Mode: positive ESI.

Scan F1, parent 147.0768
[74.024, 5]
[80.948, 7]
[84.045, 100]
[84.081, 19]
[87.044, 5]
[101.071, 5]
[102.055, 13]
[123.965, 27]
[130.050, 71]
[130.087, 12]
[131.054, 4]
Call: [M+H]+ of C5H10N2O3: Glutamine, NC(=O)CCC(N)C(=O)O. Likely class: Carboxylic acids and derivatives. Elutes at 16 s.
Candidates for C5H10N2O3 [M+H]+, with the chance of each: Glutamine, NC(=O)CCC(N)C(=O)O: 0.92 | other: 0.08
Annotated peaks: 74.024 = C2H4NO2+ | 84.045 = C4H6NO+ | 87.044 = C4H7O2+ | 101.071 = C4H9N2O+ | 102.055 = C4H8NO2+ | 130.050 = C5H8NO3+

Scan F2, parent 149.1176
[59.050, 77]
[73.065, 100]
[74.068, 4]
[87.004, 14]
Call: Ion C7H17O3+, likely [M+H]+ of C7H16O3; structure open. Likely class: Organooxygen compounds. Elutes at 99 s.
Candidates for C7H16O3 [M+H]+, with the chance of each: 1-(1-methoxypropan-2-yloxy)propan-2-ol, COCC(C)OCC(C)O: 0.13 | 2-(2-methoxypropoxy)propan-1-ol, COC(C)COC(C)CO: 0.05 | other: 0.82
Annotated peaks: 59.050 = C3H7O+ | 73.065 = C4H9O+

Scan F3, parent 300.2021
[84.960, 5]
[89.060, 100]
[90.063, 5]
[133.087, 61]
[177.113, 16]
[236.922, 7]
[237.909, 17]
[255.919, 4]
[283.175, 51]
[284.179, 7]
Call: [M+NH4]+ of C12H26O7: Hexaethylene glycol, OCCOCCOCCOCCOCCOCCO. Likely class: Organooxygen compounds. Elutes at 100 s.
Candidates for C12H26O7 [M+NH4]+, with the chance of each: Hexaethylene glycol, OCCOCCOCCOCCOCCOCCO: 0.92 | other: 0.08
Annotated peaks: 89.060 = C4H9O2+ (piece *CCOCCO) | 133.087 = C6H13O3+ (piece *CCOCCOCCO) | 283.175 = C12H27O7+

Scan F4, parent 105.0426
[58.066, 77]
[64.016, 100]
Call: Composition C4H6N2Na+; not identified further. Another ion of the same compound would help confirm this. Elutes at 104 s.
Annotated peaks: 64.016 = C2H3NNa+

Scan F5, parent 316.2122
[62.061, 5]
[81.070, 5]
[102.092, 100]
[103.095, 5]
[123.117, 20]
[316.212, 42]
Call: Ion C16H30NO5+, likely [M+H]+ of C16H29NO5; structure open. Likely class: Fatty Acyls. Elutes at 110 s.
Candidates for C16H29NO5 [M+H]+, with the chance of each: COC(=O)CCC(=O)OCCN1C(C)(C)CC(O)CC1(C)C: 0.11 | CC1(C)CC(OC(=O)CCCC(=O)O)CC(C)(C)N1CCO (in silico): 0.03 | COC(=O)CCC(=O)OC1CC(C)(C)N(CCO)C(C)(C)C1 (in silico): 0.03 | other: 0.83
Annotated peaks: 62.061 = C2H8NO+ | 81.070 = C6H9+ | 102.092 = C5H12NO+ | 123.117 = C9H15+ | 316.212 = C16H30NO5+ (precursor)

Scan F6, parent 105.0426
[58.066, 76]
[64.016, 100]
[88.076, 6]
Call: Composition C4H6N2Na+; not identified further. Another ion of the same compound would help confirm this. Elutes at 126 s.
Annotated peaks: 64.016 = C2H3NNa+

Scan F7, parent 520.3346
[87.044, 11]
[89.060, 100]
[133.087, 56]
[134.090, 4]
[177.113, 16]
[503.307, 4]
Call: Putatively undecaethylene glycol (C22H46O12, [M+NH4]+): O(CCO)CCOCCOCCOCCOCCOCCOCCOCCOCCOCCO. (Organic oxygen compounds / Organooxygen compounds). Elutes at 138 s.
Annotated peaks: 87.044 = C4H7O2+ | 89.060 = C4H9O2+ (piece *CCOCCO) | 133.087 = C6H13O3+ (piece *CCOCCOCCO) | 177.113 = C8H17O4+ (piece *CCOCCOCCOCCO) | 503.307 = C22H47O12+

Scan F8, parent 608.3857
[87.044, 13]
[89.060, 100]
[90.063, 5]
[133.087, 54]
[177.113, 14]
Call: Tentative: HO-PEG13-OH (C26H54O14, [M+NH4]+), OCCOCCOCCOCCOCCOCCOCCOCCOCCOCCOCCOCCOCCO, or a close isomer. Elutes at 139 s.
Annotated peaks: 87.044 = C4H7O2+ | 89.060 = C4H9O2+ | 133.087 = C6H13O3+ | 177.113 = C8H17O4+

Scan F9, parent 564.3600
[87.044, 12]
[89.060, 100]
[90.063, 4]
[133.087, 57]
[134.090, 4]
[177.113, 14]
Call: Neutral formula C24H50O13 ([M+NH4]+); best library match dodecaethylene glycol, SMILES OCCOCCOCCOCCOCCOCCOCCOCCOCCOCCOCCOCCO. (Organic oxygen compounds > Organooxygen compounds). Elutes at 141 s.
Annotated peaks: 87.044 = C4H7O2+ | 89.060 = C4H9O2+ (piece *CCOCCO) | 133.087 = C6H13O3+ (piece *CCOCCOCCO) | 177.113 = C8H17O4+ (piece *CCOCCOCCOCCO)

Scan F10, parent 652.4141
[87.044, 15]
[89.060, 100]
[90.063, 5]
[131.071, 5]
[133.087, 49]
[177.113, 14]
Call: Formula C28H58O15, ion [M+NH4]+. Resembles HO-PEG14-OH (OCCOCCOCCOCCOCCOCCOCCOCCOCCOCCOCCOCCOCCOCCO) but not peak for peak; possibly an isomer. Elutes at 148 s.
Annotated peaks: 87.044 = C4H7O2+ | 89.060 = C4H9O2+ | 131.071 = C6H11O3+ | 133.087 = C6H13O3+ | 177.113 = C8H17O4+

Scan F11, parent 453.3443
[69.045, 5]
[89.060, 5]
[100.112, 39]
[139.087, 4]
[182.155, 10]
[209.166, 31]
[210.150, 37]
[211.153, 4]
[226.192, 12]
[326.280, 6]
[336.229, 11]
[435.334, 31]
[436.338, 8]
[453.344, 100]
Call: Composition C24H45N4O4+; not identified further. Likely class: Lactams. Elutes at 148 s.
Annotated peaks: 69.045 = C3H5N2+ | 100.112 = C6H14N+ | 139.087 = C7H11N2O+ | 182.155 = C11H20NO+ | 209.166 = C12H21N2O+ | 210.150 = C12H20NO2+ | 226.192 = C12H24N3O+ | 326.280 = C18H36N3O2+ | 336.229 = C18H30N3O3+ | 435.334 = C24H43N4O3+ | 453.344 = C24H45N4O4+ (precursor)

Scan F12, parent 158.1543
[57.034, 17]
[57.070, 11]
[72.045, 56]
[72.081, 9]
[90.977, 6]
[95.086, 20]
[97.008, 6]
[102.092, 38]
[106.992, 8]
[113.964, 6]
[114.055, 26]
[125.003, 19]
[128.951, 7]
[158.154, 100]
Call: Ion C9H20NO+, likely [M+H]+ of C9H19NO; structure open. Elutes at 154 s.
Annotated peaks: 57.034 = C3H5O+ | 57.070 = C4H9+ | 72.045 = C3H6NO+ | 72.081 = C4H10N+ | 95.086 = C7H11+ | 102.092 = C5H12NO+ | 158.154 = C9H20NO+ (precursor)

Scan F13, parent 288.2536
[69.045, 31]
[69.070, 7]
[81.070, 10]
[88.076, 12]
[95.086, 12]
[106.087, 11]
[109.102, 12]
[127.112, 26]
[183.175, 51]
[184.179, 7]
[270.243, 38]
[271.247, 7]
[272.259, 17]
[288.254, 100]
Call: Composition C16H34NO3+; not identified further. Elutes at 175 s.
Annotated peaks: 69.070 = C5H9+ | 81.070 = C6H9+ | 95.086 = C7H11+ | 109.102 = C8H13+ | 127.112 = C8H15O+ | 183.175 = C12H23O+ | 270.243 = C16H32NO2+ | 288.254 = C16H34NO3+ (precursor)

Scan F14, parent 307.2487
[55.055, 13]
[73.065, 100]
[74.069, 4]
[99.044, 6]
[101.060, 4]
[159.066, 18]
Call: Composition C16H35O5+; not identified further. Elutes at 182 s.
Candidates for C16H34O5 [M+H]+, with the chance of each: 4-[4-[4-(4-hydroxybutoxy)butoxy]butoxy]butan-1-ol, OCCCCOCCCCOCCCCOCCCCO: 0.12 | other: 0.88
Annotated peaks: 55.055 = C4H7+ | 73.065 = C4H9O+ | 99.044 = C5H7O2+ | 101.060 = C5H9O2+

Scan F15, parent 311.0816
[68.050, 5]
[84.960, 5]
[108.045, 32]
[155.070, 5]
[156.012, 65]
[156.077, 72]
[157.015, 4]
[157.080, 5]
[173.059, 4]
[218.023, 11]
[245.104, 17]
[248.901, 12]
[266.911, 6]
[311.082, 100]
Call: [M+H]+ of Sulfadimethoxine (C12H14N4O4S); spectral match. COc1cc(NS(=O)(=O)c2ccc(N)cc2)nc(OC)n1 Could also be Sulfadoxine (COc1ncnc(NS(=O)(=O)c2ccc(N)cc2)c1OC). (Benzenoids > Benzene and substituted derivatives). Elutes at 185 s.
Annotated peaks: 108.045 = C6H6NO+ | 156.012 = C6H6NO2S+ | 156.077 = C6H10N3O2+ | 218.023 = C6H8N3O4S+ | 245.104 = C12H13N4O2+ | 311.082 = C12H15N4O4S+ (precursor)

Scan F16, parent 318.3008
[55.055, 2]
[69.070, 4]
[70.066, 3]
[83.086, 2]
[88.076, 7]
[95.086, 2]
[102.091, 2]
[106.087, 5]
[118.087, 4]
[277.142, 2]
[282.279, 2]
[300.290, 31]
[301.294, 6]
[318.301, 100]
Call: Composition C18H40NO3+; not identified further. Elutes at 206 s.
Annotated peaks: 55.055 = C4H7+ | 69.070 = C5H9+ | 70.066 = C4H8N+ | 83.086 = C6H11+ | 88.076 = C4H10NO+ | 95.086 = C7H11+ | 102.091 = C5H12NO+ | 106.087 = C4H12NO2+ | 118.087 = C5H12NO2+ | 282.279 = C18H36NO+ | 300.290 = C18H38NO2+ | 318.301 = C18H40NO3+ (precursor)

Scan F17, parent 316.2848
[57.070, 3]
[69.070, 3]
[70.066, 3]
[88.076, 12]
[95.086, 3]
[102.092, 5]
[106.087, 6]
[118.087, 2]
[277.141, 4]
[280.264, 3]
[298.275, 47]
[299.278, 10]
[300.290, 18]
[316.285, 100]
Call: Composition C18H38NO3+; not identified further. Elutes at 209 s.
Annotated peaks: 57.070 = C4H9+ | 69.070 = C5H9+ | 95.086 = C7H11+ | 280.264 = C18H34NO+ | 298.275 = C18H36NO2+ | 316.285 = C18H38NO3+ (precursor)

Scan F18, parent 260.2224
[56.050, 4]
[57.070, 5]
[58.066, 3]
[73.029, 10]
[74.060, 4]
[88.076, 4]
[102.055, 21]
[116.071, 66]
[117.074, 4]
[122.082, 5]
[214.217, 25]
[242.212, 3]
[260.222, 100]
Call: Composition C14H30NO3+; not identified further. Likely class: Carboxylic acids and derivatives. Elutes at 210 s.
Annotated peaks: 56.050 = C3H6N+ | 57.070 = C4H9+ | 58.066 = C3H8N+ | 73.029 = C3H5O2+ | 74.060 = C3H8NO+ | 88.076 = C4H10NO+ | 102.055 = C4H8NO2+ | 116.071 = C5H10NO2+ | 122.082 = C4H12NO3+ | 214.217 = C13H28NO+ | 242.212 = C14H28NO2+ | 260.222 = C14H30NO3+ (precursor)

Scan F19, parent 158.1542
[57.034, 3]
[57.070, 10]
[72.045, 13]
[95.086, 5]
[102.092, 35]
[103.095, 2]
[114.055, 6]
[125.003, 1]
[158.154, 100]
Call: Ion C9H20NO+, likely [M+H]+ of C9H19NO; structure open. Elutes at 218 s.
Annotated peaks: 57.034 = C3H5O+ | 57.070 = C4H9+ | 72.045 = C3H6NO+ | 95.086 = C7H11+ | 102.092 = C5H12NO+ | 158.154 = C9H20NO+ (precursor)

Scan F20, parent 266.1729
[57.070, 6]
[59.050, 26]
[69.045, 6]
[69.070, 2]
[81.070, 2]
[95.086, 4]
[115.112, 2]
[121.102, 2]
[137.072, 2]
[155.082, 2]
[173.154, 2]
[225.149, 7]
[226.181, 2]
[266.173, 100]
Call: Ion C13H25NNaO3+, likely [M+Na]+ of C13H25NO3; structure open. Another ion of the same compound would help confirm this. Elutes at 221 s.
Annotated peaks: 57.070 = C4H9+ | 59.050 = C3H7O+ | 69.070 = C5H9+ | 81.070 = C6H9+ | 95.086 = C7H11+ | 115.112 = C7H15O+ | 121.102 = C9H13+ | 173.154 = C10H21O2+ | 225.149 = C13H21O3+ | 226.181 = C13H24NO2+ | 266.173 = C13H25NNaO3+ (precursor)

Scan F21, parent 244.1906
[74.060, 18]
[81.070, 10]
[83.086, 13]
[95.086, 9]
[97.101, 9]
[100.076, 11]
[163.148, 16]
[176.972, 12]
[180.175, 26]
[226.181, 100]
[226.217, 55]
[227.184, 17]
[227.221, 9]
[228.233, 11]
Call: Ion C13H26NO3+, likely [M+H]+ of C13H25NO3; structure open. Elutes at 222 s.
Candidates for C13H25NO3 [M+H]+, with the chance of each: 13-amino-13-oxotridecanoic acid, NC(=O)CCCCCCCCCCCC(=O)O (in silico): 0.09 | N-Undecanoylglycine, CCCCCCCCCCC(=O)NCC(=O)O: 0.05 | other: 0.86
Annotated peaks: 74.060 = C3H8NO+ | 81.070 = C6H9+ | 83.086 = C6H11+ | 95.086 = C7H11+ | 97.101 = C7H13+ | 100.076 = C5H10NO+ | 163.148 = C12H19+ | 180.175 = C12H22N+ | 226.181 = C13H24NO2+

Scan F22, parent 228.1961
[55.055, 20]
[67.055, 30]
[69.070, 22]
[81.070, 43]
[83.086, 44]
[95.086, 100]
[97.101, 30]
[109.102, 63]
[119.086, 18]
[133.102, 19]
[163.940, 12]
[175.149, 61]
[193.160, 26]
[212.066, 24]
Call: Composition C13H26NO2+; not identified further. Likely class: Fatty Acyls. Elutes at 231 s.
Annotated peaks: 55.055 = C4H7+ | 67.055 = C5H7+ | 69.070 = C5H9+ | 81.070 = C6H9+ | 83.086 = C6H11+ | 95.086 = C7H11+ | 97.101 = C7H13+ | 109.102 = C8H13+ | 119.086 = C9H11+ | 133.102 = C10H13+ | 175.149 = C13H19+ | 193.160 = C13H21O+

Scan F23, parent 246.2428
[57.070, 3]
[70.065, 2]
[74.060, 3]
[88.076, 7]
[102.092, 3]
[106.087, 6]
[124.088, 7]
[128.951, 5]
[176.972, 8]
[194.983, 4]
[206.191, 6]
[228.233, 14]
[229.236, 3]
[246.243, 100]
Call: Composition C14H32NO2+; not identified further. Likely class: Fatty Acyls. Elutes at 231 s.
Annotated peaks: 57.070 = C4H9+ | 228.233 = C14H30NO+ | 246.243 = C14H32NO2+ (precursor)

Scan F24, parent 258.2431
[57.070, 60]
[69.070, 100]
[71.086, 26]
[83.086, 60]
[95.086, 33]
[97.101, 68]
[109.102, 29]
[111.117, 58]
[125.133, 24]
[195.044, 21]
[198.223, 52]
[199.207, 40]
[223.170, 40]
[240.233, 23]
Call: Composition C15H32NO2+; not identified further. Elutes at 231 s.
Annotated peaks: 57.070 = C4H9+ | 69.070 = C5H9+ | 71.086 = C5H11+ | 83.086 = C6H11+ | 95.086 = C7H11+ | 97.101 = C7H13+ | 109.102 = C8H13+ | 111.117 = C8H15+ | 125.133 = C9H17+ | 198.223 = C13H28N+ | 199.207 = C13H27O+ | 240.233 = C15H30NO+

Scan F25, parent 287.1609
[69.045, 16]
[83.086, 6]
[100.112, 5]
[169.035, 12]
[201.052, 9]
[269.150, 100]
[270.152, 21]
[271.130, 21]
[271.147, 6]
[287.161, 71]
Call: Ion formula probably C13H23N2O5+. Elutes at 232 s.
Annotated peaks: 69.045 = C3H5N2+ | 83.086 = C6H11+ | 100.112 = C6H14N+ | 201.052 = C7H9N2O5+ | 269.150 = C13H21N2O4+ | 271.130 = C12H19N2O5+ | 287.161 = C13H23N2O5+ (precursor)

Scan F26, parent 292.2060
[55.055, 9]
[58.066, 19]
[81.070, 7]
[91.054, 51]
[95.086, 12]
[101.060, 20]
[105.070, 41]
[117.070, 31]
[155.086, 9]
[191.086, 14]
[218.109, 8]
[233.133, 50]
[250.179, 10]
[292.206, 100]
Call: Ion C21H26N+, likely [M+H]+ of C21H25N; structure open. Likely class: Dibenzocycloheptenes. Elutes at 235 s.
Candidates, with the chance of each: CCN(C)CCC=C1c2ccccc2CCc2ccccc21 as [M+H]+: 0.44 | CC(C)NCCC=C1c2ccccc2CCc2ccccc21 as [M+H]+: 0.17 | C[N+](C)(C)CCC=C1c2ccccc2CCc2ccccc21 as [M]+: 0.06 | other: 0.33
Annotated peaks: 55.055 = C4H7+ | 58.066 = C3H8N+ | 81.070 = C6H9+ | 91.054 = C7H7+ | 95.086 = C7H11+ | 105.070 = C8H9+ | 117.070 = C9H9+ | 155.086 = C12H11+ | 191.086 = C15H11+ | 218.109 = C17H14+• | 233.133 = C18H17+ | 292.206 = C21H26N+ (precursor)

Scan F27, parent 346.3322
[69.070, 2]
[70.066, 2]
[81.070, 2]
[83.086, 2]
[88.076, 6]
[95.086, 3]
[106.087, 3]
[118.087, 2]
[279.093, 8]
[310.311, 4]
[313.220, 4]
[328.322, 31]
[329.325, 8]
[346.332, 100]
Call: Ion formula probably C20H44NO3+. Elutes at 241 s.
Annotated peaks: 69.070 = C5H9+ | 70.066 = C4H8N+ | 81.070 = C6H9+ | 83.086 = C6H11+ | 88.076 = C4H10NO+ | 95.086 = C7H11+ | 106.087 = C4H12NO2+ | 118.087 = C5H12NO2+ | 310.311 = C20H40NO+ | 328.322 = C20H42NO2+ | 346.332 = C20H44NO3+ (precursor)

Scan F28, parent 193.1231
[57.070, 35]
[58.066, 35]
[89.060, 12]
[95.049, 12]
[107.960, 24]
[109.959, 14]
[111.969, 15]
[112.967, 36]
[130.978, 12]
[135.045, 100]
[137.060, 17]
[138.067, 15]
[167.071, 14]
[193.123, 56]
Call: Composition C12H17O2+; not identified further. Elutes at 242 s.
Candidates for C12H16O2 [M+H]+, with the chance of each: Benzyl isovalerate, CC(C)CC(=O)OCc1ccccc1: 0.17 | butyl 4-methylbenzoate, CCCCOC(=O)c1ccc(C)cc1: 0.05 | other: 0.78
Annotated peaks: 57.070 = C4H9+ | 95.049 = C6H7O+ | 135.045 = C8H7O2+ | 137.060 = C8H9O2+ | 138.067 = C8H10O2+• | 193.123 = C12H17O2+ (precursor)

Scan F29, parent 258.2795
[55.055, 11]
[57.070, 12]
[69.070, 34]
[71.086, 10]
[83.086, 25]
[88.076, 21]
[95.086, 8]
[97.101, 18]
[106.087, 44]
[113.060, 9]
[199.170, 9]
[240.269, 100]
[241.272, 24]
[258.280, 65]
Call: Ion C16H36NO+, likely [M+H]+ of C16H35NO; structure open. Elutes at 245 s.
Candidates for C16H35NO [M+H]+, with the chance of each: 1-aminohexadecan-2-ol, CCCCCCCCCCCCCCC(O)CN: 0.22 | CCCCCCCCCCCCC(O)CCCN (in silico): 0.03 | other: 0.75
Annotated peaks: 55.055 = C4H7+ | 57.070 = C4H9+ | 69.070 = C5H9+ | 71.086 = C5H11+ | 83.086 = C6H11+ | 88.076 = C4H10NO+ | 95.086 = C7H11+ | 97.101 = C7H13+ | 240.269 = C16H34N+ | 258.280 = C16H36NO+ (precursor)

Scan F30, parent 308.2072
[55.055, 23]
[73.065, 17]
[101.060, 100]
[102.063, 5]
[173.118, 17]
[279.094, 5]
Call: Ion C14H30NO6+, likely [M+NH4]+ of C14H26O6; structure open. Elutes at 245 s.
Annotated peaks: 55.055 = C4H7+ | 73.065 = C4H9O+ | 101.060 = C5H9O2+ | 173.118 = C9H17O3+

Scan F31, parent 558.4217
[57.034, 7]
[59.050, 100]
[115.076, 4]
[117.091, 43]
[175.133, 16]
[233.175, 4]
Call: [M+NH4]+ of C27H56O10: PPG (9), CC(O)COC(C)COC(C)COC(C)COC(C)COC(C)COC(C)COC(C)COC(C)CO. Likely class: Organooxygen compounds. Elutes at 248 s.
Candidates for C27H56O10 [M+NH4]+, with the chance of each: PPG (9), CC(O)COC(C)COC(C)COC(C)COC(C)COC(C)COC(C)COC(C)COC(C)CO: 0.97 | other: 0.03
Annotated peaks: 57.034 = C3H5O+ | 59.050 = C3H7O+ | 115.076 = C6H11O2+ | 117.091 = C6H13O2+ | 175.133 = C9H19O3+ | 233.175 = C12H25O4+

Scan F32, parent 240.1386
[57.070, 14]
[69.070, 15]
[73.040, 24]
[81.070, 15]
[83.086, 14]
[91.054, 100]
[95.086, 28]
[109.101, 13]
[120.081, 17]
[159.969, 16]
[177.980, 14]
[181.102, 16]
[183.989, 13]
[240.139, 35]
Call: Ion C16H18NO+, likely [M+H]+ of C16H17NO; structure open. Elutes at 252 s.
Candidates for C16H17NO [M+H]+, with the chance of each: N,N-dibenzylacetamide, CC(=O)N(Cc1ccccc1)Cc1ccccc1: 0.46 | other: 0.54
Annotated peaks: 57.070 = C4H9+ | 69.070 = C5H9+ | 81.070 = C6H9+ | 83.086 = C6H11+ | 91.054 = C7H7+ | 95.086 = C7H11+ | 109.101 = C8H13+ | 120.081 = C8H10N+ | 181.102 = C14H13+ | 240.139 = C16H18NO+ (precursor)

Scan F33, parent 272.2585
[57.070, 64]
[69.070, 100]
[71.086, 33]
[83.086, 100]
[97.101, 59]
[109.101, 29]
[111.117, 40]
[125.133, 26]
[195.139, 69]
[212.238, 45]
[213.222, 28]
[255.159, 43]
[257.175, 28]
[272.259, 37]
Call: Composition C16H34NO2+; not identified further. Elutes at 253 s.
Annotated peaks: 57.070 = C4H9+ | 69.070 = C5H9+ | 71.086 = C5H11+ | 83.086 = C6H11+ | 97.101 = C7H13+ | 109.101 = C8H13+ | 111.117 = C8H15+ | 125.133 = C9H17+ | 212.238 = C14H30N+ | 213.222 = C14H29O+ | 272.259 = C16H34NO2+ (precursor)

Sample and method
Instrument: Q-Exactive
Study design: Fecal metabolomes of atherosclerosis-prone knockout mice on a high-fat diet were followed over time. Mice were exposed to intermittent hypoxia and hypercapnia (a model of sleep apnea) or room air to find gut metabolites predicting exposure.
Run type: blank
Study: assorted dataset
